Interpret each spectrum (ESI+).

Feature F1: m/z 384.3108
384.3105 100 C22H42NO4+ precursor
85.0283 64 C4H5O2+
88.1120 14 C5H14N+
60.0807 13 C3H10N+
109.1009 12 C8H13+
102.1281 9 C6H16N+
69.1022 8
169.1227 8 C10H17O2+
92.0143 7
71.9876 6
What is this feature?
Composition C22H42NO4+; not identified further. Class: Fatty Acyls. (p = 1.00). Elutes at 1.7 min. Collision energy 30.

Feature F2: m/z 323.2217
127.1114 100 C8H15O+
179.1435 67 C12H19O+
197.1541 35 C12H21O2+
121.1015 33 C9H13+
83.0492 33 C5H7O+
305.2489 31
109.1016 31 C8H13+
161.1317 27 C12H17+
181.1219 27 C11H17O2+
137.1327 26 C10H17+
135.1171 21 C10H15+
111.0795 18 C7H11O+
107.0854 15 C8H11+
123.1160 14 C9H15+
Identity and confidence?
Composition C19H31O4+; not identified further. (p = 0.92). Elutes at 1.8 min. Collision energy 30.

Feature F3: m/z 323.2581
127.1115 100 C8H15O+
179.1429 63 C12H19O+
161.1324 35 C12H17+
197.1534 35 C12H21O2+
323.2591 34 C20H35O3+ precursor
83.0490 26 C5H7O+
181.1222 25 C11H17O2+
109.1010 24 C8H13+
121.1011 20 C9H13+
137.1322 19 C10H17+
111.0803 17 C7H11O+
139.1116 17 C9H15O+
123.1166 16 C9H15+
59.0491 14 C3H7O+
123.0801 13 C8H11O+
135.1168 13 C10H15+
95.0854 12 C7H11+
305.2470 11 C20H33O2+ loss of H2O
151.1480 9 C11H19+
107.0853 8 C8H11+
69.0697 7 C5H9+
113.0961 7 C7H13O+
151.1117 6 C10H15O+
125.0959 6 C8H13O+
137.0964 6 C9H13O+
83.0855 6 C6H11+
169.1224 6 C10H17O2+
81.0699 6 C6H9+
What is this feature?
Composition C20H35O3+; not identified further. (p = 1.00). Elutes at 1.9 min. Collision energy 30.

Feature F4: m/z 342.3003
127.1119 100 C8H15O+
123.0811 37 C8H11O+
88.1117 36 C5H14N+
242.2472 30 C15H32NO+
77.0739 25
Annotation?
Composition C20H40NO3+; not identified further. (p = 0.92). Elutes at 1.9 min. Collision energy 30.

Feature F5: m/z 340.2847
127.1113 100 C8H15O+
74.0965 93 C4H12N+
179.1435 84 C12H19O+
323.2543 78
59.0489 75 C3H7O+
197.1552 71
52.0138 66
50.0387 58
219.1373 56
What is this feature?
Composition C20H38NO3+; not identified further. (p = 0.96). Elutes at 2.0 min. Collision energy 30.
Ranked candidates for C20H34O3 [M+NH4]+: CCCCCc1oc(CCCCCCCCC(=O)O)c(C)c1C 0.10; none of these 0.90

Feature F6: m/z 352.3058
89.0595 100
195.1230 62 C8H19O5+
74.0964 56
133.0856 45
85.1009 41 C6H13+
71.0856 34 C5H11+
99.0439 31 C5H7O2+
123.0810 29 C8H11O+
57.0697 27 C4H9+
88.9560 27
158.1963 25
131.0707 25 C6H11O3+
Identity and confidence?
Composition C18H42NO5+; not identified further. Class: Organooxygen compounds. (p = 0.99). Elutes at 2.0 min. Collision energy 30.

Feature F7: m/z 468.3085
184.0731 100 C5H15NO4P+
104.1068 73 C5H14NO+
468.3110 23 C22H47NO7P+ precursor
450.2935 11
88.1120 7 C5H14N+
89.0597 7 C4H9O2+
184.0528 6
427.9128 6
257.3011 5
What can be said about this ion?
Composition C22H47NO7P+; not identified further. (p = 1.00). Elutes at 2.0 min. Collision energy 30.

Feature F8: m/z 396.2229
133.0861 100 C6H13O3+
89.0598 87 C4H9O2+
239.1482 50 C10H23O6+
71.0855 41 C5H11+
119.0858 40 C9H11+
322.9324 37
142.1116 34
149.0233 32 C8H5O3+
109.1011 30 C8H13+
105.1102 28
Annotation?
Composition C17H34NO9+; not identified further. Another ion of the same compound would help confirm this. (p = 0.93). Elutes at 2.0 min. Collision energy 30.

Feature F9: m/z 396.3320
89.0597 100 C4H9O2+
133.0861 74 C6H13O3+
119.0861 63 C9H11+
239.1495 47 C10H23O6+
85.1010 42 C6H13+
283.9763 31
88.1115 24
155.9794 23
71.0857 23 C5H11+
177.8632 22
What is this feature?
Composition C20H46NO6+; not identified further. Class: Organooxygen compounds. (p = 0.98). Elutes at 2.0 min. Collision energy 30.

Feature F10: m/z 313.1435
91.0540 100 C7H7+
149.0235 54 C8H5O3+
98.9845 23
137.0953 19 C9H13O+
110.8525 15
123.0813 15 C8H11O+
What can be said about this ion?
[M+H]+ of C19H20O4: Benzyl butyl phthalate, CCCCOC(=O)c1ccccc1C(=O)OCc1ccccc1, or an isomer much like it. Class: Benzene and substituted derivatives. (p = 0.90). Elutes at 2.0 min. Collision energy 30.
Ranked candidates for C19H20O4 [M+H]+: Benzyl butyl phthalate, CCCCOC(=O)c1ccccc1C(=O)OCc1ccccc1 0.90; none of these 0.10

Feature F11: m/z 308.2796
89.0598 100
151.0964 100 C6H15O4+
71.0856 59 C5H11+
85.1013 55 C6H13+
102.0409 20
113.8498 20
127.1342 19
Best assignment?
C16H38NO4+; most likely C16H34O4 as [M+NH4]+. No structure assigned. Class: Organooxygen compounds. (p = 0.92). Elutes at 2.0 min. Collision energy 30.
Ranked candidates for C16H34O4 [M+NH4]+: 2-[2-(2-decoxyethoxy)ethoxy]ethanol, CCCCCCCCCCOCCOCCOCCO 0.48; none of these 0.52

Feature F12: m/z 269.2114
109.1011 100 C8H13+
123.1169 71 C9H15+
69.0700 49 C5H9+
191.1792 47 C14H23+ loss of C2H6O3
137.1324 44 C10H17+
269.2093 39 C16H29O3+ precursor
97.1013 37 C7H13+
62.0600 35
121.1006 31 C9H13+
127.1121 30 C8H15O+
100.9882 28
149.1334 28
111.1166 27 C8H15+
135.1178 26
95.0853 25 C7H11+
155.1419 23 C10H19O+
107.0858 20 C8H11+
Annotation?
Composition C16H29O3+; not identified further. (p = 0.99). Elutes at 2.0 min. Collision energy 30.

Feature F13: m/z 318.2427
99.0440 100 C5H7O2+
97.0649 70 C6H9O+
115.0757 41 C6H11O2+
113.0595 38 C6H9O2+
101.0597 37 C5H9O2+
157.0865 35
95.0856 35 C7H11+
137.0962 34 C9H13O+
125.0592 26 C7H9O2+
55.0466 24
Which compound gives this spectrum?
Composition C20H32NO2+; not identified further. (p = 0.98). Elutes at 2.1 min. Collision energy 30.

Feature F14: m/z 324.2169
149.0231 100 C8H5O3+
205.0854 7
84.0764 4
220.7787 4
57.0733 3
Identity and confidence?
Composition C18H30NO4+; not identified further. Class: Benzene and substituted derivatives. (p = 0.98). Elutes at 2.1 min. Collision energy 30.

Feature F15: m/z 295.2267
123.1170 100 C9H15+
109.1012 58 C8H13+
127.1113 35 C8H15O+
277.2152 29 C18H29O2+ loss of H2O
123.0805 28 C8H11O+
137.1327 23 C10H17+
256.7827 21
295.2236 21 C18H31O3+ precursor
83.0859 19 C6H11+
Best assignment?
Composition C18H31O3+; not identified further. (p = 0.99). Elutes at 2.3 min. Collision energy 30.

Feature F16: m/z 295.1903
123.1168 100 C9H15+
109.1008 43 C8H13+
127.1115 28 C8H15O+
99.0445 25 C5H7O2+
151.1486 18 C11H19+
121.1017 18 C9H13+
71.9547 15
Identity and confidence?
Composition C17H27O4+; not identified further. (p = 0.99). Elutes at 2.3 min. Collision energy 30.

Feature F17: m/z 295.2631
123.1163 100 C9H15+
109.1014 52 C8H13+
137.1325 26 C10H17+
121.1005 24 C9H13+
127.1122 23 C8H15O+
171.1959 20
216.8798 19
209.1391 18
72.0087 17
69.0695 17 C5H9+
135.1161 17 C10H15+
127.0031 17
98.0281 16
181.9588 16
Annotation?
Composition C19H35O2+; not identified further. (p = 0.96). Elutes at 2.3 min. Collision energy 30.
Ranked candidates for C19H34O2 [M+H]+: methyl (2E,4E,6S)-4,6-dimethylhexadeca-2,4-dienoate, CCCCCCCCCCC(C)C=C(C)C=CC(=O)OC 0.11; CC(CCC1C(C)CCC2C(C)(C)CCCC12C)OC=O 0.06; none of these 0.83

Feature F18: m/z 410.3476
85.1012 100 C6H13+
57.0698 88 C4H9+
71.0855 86 C5H11+
89.0596 61
177.1118 44
83.0853 43 C6H11+
133.0853 35
272.9097 25
141.1643 25 C10H21+
393.3286 23
198.0881 23
Identity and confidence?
C21H48NO6+; most likely C21H44O6 as [M+NH4]+. No structure assigned. Class: Organooxygen compounds. (p = 0.95). Elutes at 2.4 min. Collision energy 30.
Ranked candidates for C21H44O6 [M+NH4]+: CCCCCCCCCCOCC(C)OCCOCCOCCOCCO (in silico) 0.09; CCCCCCCCCCOCCCOCCOCCOCCOCCO (in silico) 0.05; none of these 0.86

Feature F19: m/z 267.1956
123.0807 100 C8H11O+
169.0861 97 C9H13O3+ loss of C7H14
109.1010 67 C8H13+
244.1676 62
Which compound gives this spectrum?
Composition C16H27O3+; not identified further. (p = 0.91). Elutes at 2.4 min. Collision energy 30.
Ranked candidates for C16H26O3 [M+H]+: 4-hydroxy-6-undecylpyran-2-one, CCCCCCCCCCCc1cc(O)cc(=O)o1 0.26; Fupyrone A, CCC(C)CC(C)CC(C)c1cc(O)c(C)c(=O)o1 0.04; CC(=O)OC(C)CCC1=C(C)C(=O)CC(C)C1(C)C 0.03; none of these 0.67

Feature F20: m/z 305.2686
85.1010 100 C6H13+
71.0854 88 C5H11+
57.0698 74 C4H9+
83.0854 32 C6H11+
89.0595 20
107.0701 14 C4H11O3+
69.0698 8 C5H9+
59.0491 8 C3H7O+
113.0595 8 C6H9O2+
99.1167 7 C7H15+
97.0646 6 C6H9O+
97.1008 6 C7H13+
123.0805 6 C8H11O+
111.0806 4
123.1166 4
55.0543 3
121.1012 3
95.0853 3
115.0753 3
169.0856 3
109.1013 3
99.0441 3
101.0596 2
81.0699 2
287.2359 2
132.9872 2
147.1020 2
85.0645 2
What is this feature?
C17H37O4+; most likely C17H36O4 as [M+H]+. No structure assigned. (p = 0.97). Elutes at 2.5 min. Collision energy 30.
Ranked candidates for C17H36O4 [M+H]+: 2-[2-(2-undecoxyethoxy)ethoxy]ethanol, CCCCCCCCCCCOCCOCCOCCO 0.17; 2-[2-[2-(8-methyldecoxy)ethoxy]ethoxy]ethanol, CCC(C)CCCCCCCOCCOCCOCCO 0.13; none of these 0.70

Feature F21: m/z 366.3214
71.0855 100 C5H11+
85.1012 98 C6H13+
57.0699 62 C4H9+
83.0858 50 C6H11+
89.0596 40
151.0969 34 C6H15O4+
133.0867 24
301.7549 22
88.8838 20
Which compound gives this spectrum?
C19H44NO5+; most likely C19H40O5 as [M+NH4]+. No structure assigned. Class: Organooxygen compounds. (p = 0.97). Elutes at 2.5 min. Collision energy 30.
Ranked candidates for C19H40O5 [M+NH4]+: 2-[2-[2-(2-undecoxyethoxy)ethoxy]ethoxy]ethanol, CCCCCCCCCCCOCCOCCOCCOCCO 0.11; CCCCCCCCCCOCC(C)OCCOCCOCCO (in silico) 0.06; 2-[2-[2-[2-(3-methyldecoxy)ethoxy]ethoxy]ethoxy]ethanol, CCCCCCCC(C)CCOCCOCCOCCOCCO 0.05; 2-[2-[2-[2-(4-methyldecoxy)ethoxy]ethoxy]ethoxy]ethanol, CCCCCCC(C)CCCOCCOCCOCCOCCO 0.04; none of these 0.74

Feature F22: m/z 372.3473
88.1119 100 C5H14N+
109.1014 66 C8H13+
83.0850 50 C6H11+
111.1164 40 C8H15+
95.0858 38 C7H11+
169.0873 38
249.8113 34
97.1015 33 C7H13+
125.8292 33
What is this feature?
Composition C22H46NO3+; not identified further. (p = 0.99). Elutes at 2.5 min. Collision energy 30.

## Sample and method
Sample origin: Caenorhabditis elegans
Acquired on: Thermo Orbitrap ID-X Tribrid
Sample metadata: method: positive mode lipidomics, C18; medium: NGM plates with OP50, 51 mM NaCl; time: day 1 adult; genotype: osm-8(dr170) mutant; material: whole worms (day 1 adults); chromatography: Reversed phase; Thermo Accucore Vanquish C18+ UHPLC (100 x 2.1mm, 1.5um)
Project: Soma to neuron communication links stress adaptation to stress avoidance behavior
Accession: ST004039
